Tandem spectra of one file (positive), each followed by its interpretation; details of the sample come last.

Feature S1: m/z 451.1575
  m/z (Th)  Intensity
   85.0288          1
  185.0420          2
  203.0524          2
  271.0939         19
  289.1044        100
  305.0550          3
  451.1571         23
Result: C20H28NaO10+; most likely C20H28O10 as [M+Na]+. No structure assigned. Estimated probability 0.98. tR 4.9 min.

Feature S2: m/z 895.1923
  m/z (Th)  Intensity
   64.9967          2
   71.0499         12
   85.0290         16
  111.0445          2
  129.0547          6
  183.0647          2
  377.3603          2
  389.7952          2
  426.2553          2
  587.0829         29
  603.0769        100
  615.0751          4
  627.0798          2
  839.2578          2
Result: Assigned ions: 603.0769 C30H19O14+, 587.0829 C30H19O13+, 85.0290 C4H5O2+. C42H39O22+; most likely C42H38O22 as [M+H]+. No structure assigned. Estimated probability 0.92. tR 4.5 min.
Possible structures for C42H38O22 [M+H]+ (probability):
CC1OC(Oc2c(-c3ccc(O)c(O)c3-c3c(O)cc(O)c4c(=O)c(OC5OC(C)C(O)C(O)C5O)c(-c5ccc(O)c(O)c5)oc34)oc3cc(O)cc(O)c3c2=O)C(O)C(O)C1O (in silico), p=0.09
CC1OC(OC2C(Oc3c(-c4ccc(O)c(O)c4)oc4c(C56OC5(c5ccc(O)c(O)c5)Oc5cc(O)cc(O)c5C6=O)c(O)cc(O)c4c3=O)OC(C)C(O)C2O)C(O)C(O)C1O (in silico), p=0.05
not listed, p=0.86

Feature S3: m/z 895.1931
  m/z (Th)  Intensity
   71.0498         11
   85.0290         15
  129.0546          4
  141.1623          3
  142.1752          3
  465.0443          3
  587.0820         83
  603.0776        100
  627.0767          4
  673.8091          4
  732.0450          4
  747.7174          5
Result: Fragments: 603.0776 C30H19O14+, 587.0820 C30H19O13+. C42H39O22+; most likely C42H38O22 as [M+H]+. No structure assigned. Likely class: Flavonoids. Estimated probability 0.92. tR 4.5 min.
Possible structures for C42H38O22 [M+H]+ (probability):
CC1OC(Oc2c(-c3ccc(O)c(O)c3-c3c(O)cc(O)c4c(=O)c(OC5OC(C)C(O)C(O)C5O)c(-c5ccc(O)c(O)c5)oc34)oc3cc(O)cc(O)c3c2=O)C(O)C(O)C1O (in silico), p=0.09
CC1OC(OC2C(Oc3c(-c4ccc(O)c(O)c4)oc4c(C56OC5(c5ccc(O)c(O)c5)Oc5cc(O)cc(O)c5C6=O)c(O)cc(O)c4c3=O)OC(C)C(O)C2O)C(O)C(O)C1O (in silico), p=0.05
not listed, p=0.86

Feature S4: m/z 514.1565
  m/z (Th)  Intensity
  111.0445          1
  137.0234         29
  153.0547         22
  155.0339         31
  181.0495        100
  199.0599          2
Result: Assigned ions: 181.0495 C9H9O4+, 155.0339 C7H7O4+, 137.0234 C7H5O3+. C22H28NO13+; most likely C22H24O13 as [M+NH4]+. No structure assigned. Estimated probability 0.99. tR 4.7 min.

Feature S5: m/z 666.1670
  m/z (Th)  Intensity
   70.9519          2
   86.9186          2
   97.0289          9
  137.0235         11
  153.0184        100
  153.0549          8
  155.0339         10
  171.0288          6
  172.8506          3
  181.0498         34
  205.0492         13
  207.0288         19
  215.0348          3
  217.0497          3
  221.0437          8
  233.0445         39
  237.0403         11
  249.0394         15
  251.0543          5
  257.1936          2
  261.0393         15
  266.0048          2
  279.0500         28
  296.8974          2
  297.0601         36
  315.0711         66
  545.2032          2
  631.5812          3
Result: C29H32NO17+; most likely C29H28O17 as [M+NH4]+. No structure assigned. Estimated probability 0.99. tR 4.6 min.

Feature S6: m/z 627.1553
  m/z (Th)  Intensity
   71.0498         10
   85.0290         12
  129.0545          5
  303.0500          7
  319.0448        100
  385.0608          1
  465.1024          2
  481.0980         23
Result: C27H31O17+; most likely C27H30O17 as [M+H]+. No structure assigned. Estimated probability 0.95. tR 4.4 min.

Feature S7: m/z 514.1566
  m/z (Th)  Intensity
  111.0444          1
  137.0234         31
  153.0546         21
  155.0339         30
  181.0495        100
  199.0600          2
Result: C22H28NO13+; most likely C22H24O13 as [M+NH4]+. No structure assigned. Estimated probability 0.99. tR 4.7 min.

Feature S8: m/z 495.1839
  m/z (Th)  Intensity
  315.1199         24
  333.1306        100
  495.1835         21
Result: Main product ions: 333.1306 C16H22NaO6+, 315.1199 C16H20NaO5+. Ion formula C22H32NaO11+; adduct and structure open. Estimated probability 0.98. tR 4.7 min.

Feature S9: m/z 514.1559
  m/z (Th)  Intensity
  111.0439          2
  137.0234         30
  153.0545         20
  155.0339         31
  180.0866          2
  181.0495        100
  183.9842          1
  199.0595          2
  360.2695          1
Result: C22H28NO13+; most likely C22H24O13 as [M+NH4]+. No structure assigned. Estimated probability 0.99. tR 4.7 min.

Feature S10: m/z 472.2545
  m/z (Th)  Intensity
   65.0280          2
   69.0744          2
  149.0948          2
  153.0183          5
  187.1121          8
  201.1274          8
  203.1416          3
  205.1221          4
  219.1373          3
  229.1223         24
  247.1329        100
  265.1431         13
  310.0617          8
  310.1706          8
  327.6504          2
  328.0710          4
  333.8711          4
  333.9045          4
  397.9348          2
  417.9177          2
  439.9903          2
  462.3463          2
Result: Fragment formulas: 265.1431 C15H21O4+, 247.1329 C15H19O3+, 229.1223 C15H17O2+, 187.1121 C13H15O+. C23H38NO9+; most likely C23H34O9 as [M+NH4]+. No structure assigned. Likely class: Prenol lipids. Estimated probability 0.94. tR 4.6 min.

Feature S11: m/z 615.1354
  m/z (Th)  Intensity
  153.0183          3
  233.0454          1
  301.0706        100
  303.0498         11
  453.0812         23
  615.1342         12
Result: C29H27O15+; most likely C29H26O15 as [M+H]+. No structure assigned. Likely class: Flavonoids. Estimated probability 0.95. tR 4.4 min.

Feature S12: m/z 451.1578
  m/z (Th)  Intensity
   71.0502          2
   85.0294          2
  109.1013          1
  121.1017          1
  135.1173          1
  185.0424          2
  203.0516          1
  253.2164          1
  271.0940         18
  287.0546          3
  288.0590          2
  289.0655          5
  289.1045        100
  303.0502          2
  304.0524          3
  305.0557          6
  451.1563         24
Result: Assigned ions: 289.1045 C14H18NaO5+, 271.0940 C14H16NaO4+. C20H28NaO10+; most likely C20H28O10 as [M+Na]+. No structure assigned. Estimated probability 0.97. tR 4.9 min.

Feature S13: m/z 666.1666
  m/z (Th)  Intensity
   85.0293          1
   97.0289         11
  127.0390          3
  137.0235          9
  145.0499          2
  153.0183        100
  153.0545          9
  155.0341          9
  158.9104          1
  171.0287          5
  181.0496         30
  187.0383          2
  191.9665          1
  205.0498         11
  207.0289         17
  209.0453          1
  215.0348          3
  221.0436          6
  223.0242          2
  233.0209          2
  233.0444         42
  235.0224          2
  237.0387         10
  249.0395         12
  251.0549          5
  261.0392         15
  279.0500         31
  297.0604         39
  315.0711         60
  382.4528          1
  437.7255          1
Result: C29H32NO17+; most likely C29H28O17 as [M+NH4]+. No structure assigned. Estimated probability 0.99. tR 4.6 min.

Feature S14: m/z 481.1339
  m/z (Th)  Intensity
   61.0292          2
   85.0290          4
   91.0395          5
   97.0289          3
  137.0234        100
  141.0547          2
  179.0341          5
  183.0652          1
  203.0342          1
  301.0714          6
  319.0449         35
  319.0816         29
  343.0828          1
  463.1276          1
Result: Fragment formulas: 319.0816 C16H15O7+, 319.0449 C15H11O8+, 301.0714 C16H13O6+, 179.0341 C9H7O4+, 137.0234 C7H5O3+, 91.0395 C3H7O3+. C22H25O12+; most likely C22H24O12 as [M+H]+. No structure assigned. Estimated probability 0.95. tR 4.3 min.

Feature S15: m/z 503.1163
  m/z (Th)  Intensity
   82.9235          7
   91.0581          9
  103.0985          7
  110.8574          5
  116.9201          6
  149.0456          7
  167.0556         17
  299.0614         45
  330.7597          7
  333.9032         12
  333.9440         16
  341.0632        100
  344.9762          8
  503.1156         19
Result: C22H24NaO12+; most likely C22H24O12 as [M+Na]+. No structure assigned. Likely class: Flavonoids. This ion alone may not settle the call. Estimated probability 0.91. tR 5.0 min.

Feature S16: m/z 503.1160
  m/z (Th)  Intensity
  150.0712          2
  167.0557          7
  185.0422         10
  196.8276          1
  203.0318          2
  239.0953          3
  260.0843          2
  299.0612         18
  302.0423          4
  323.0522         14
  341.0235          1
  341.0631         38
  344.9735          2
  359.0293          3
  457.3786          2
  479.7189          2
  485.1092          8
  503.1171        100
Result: C22H24NaO12+; most likely C22H24O12 as [M+Na]+. No structure assigned. Estimated probability 0.93. tR 4.3 min.

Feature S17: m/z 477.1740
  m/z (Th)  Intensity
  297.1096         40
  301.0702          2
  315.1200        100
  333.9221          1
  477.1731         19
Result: Ion formula C22H30NaO10+; adduct and structure open. Estimated probability 0.97. tR 5.1 min.

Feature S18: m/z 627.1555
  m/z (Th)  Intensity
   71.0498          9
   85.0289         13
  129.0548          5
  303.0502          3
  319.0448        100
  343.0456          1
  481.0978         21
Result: Fragment formulas: 481.0978 C21H21O13+, 319.0448 C15H11O8+, 85.0289 C4H5O2+. C27H31O17+; most likely C27H30O17 as [M+H]+. No structure assigned. Likely class: Flavonoids. Estimated probability 0.94. tR 4.4 min.

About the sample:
Species: Rhus copallinum
MS platform: Orbitrap Fusion
Study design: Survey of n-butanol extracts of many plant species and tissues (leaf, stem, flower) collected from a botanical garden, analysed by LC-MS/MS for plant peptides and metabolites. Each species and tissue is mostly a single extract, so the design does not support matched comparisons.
Setting: botanical garden, adult live plants
Material: flower
Dataset: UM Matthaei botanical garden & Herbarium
